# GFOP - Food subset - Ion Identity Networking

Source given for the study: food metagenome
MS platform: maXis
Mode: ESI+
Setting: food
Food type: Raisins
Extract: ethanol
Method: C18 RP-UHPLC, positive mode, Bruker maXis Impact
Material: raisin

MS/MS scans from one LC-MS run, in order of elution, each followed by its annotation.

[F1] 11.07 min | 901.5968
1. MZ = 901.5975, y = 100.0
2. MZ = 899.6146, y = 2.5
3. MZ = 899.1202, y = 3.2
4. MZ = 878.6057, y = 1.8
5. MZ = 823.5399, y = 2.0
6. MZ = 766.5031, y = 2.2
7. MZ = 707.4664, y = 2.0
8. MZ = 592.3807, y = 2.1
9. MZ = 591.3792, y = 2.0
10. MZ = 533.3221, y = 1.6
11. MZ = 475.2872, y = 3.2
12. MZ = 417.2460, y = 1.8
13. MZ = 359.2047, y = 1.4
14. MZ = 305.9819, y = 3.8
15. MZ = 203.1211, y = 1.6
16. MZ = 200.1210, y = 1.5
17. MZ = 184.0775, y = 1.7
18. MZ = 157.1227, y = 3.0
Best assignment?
Unknown.

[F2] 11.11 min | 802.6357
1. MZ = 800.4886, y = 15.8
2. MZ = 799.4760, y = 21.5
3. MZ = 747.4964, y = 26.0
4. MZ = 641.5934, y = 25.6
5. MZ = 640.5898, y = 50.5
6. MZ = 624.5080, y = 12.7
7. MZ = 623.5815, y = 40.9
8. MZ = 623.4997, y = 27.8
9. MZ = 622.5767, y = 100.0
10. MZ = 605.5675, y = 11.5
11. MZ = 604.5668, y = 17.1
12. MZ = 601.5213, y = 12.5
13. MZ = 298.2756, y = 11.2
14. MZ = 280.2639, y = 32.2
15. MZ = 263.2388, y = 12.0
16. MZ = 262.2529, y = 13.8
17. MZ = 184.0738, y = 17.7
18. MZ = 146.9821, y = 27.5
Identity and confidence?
Unknown.

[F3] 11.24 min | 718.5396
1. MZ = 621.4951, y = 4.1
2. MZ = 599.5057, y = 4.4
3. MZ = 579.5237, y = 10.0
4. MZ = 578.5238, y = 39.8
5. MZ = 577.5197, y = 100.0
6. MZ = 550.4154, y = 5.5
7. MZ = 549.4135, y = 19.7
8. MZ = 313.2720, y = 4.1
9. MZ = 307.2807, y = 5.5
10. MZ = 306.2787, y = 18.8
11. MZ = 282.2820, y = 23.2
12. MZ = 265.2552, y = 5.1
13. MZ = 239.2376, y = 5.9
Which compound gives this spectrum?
Fragments are those of a phosphatidylethanolamine. Mass fits PE 34:1, C39H76NO8P, as [M+H]+. Only the total of carbons and double bonds is known.
Peak formulas, by exact mass: 577.5197 = C37H69O4+; 306.2787 = C20H36NO+; 239.2376 = C16H31O+
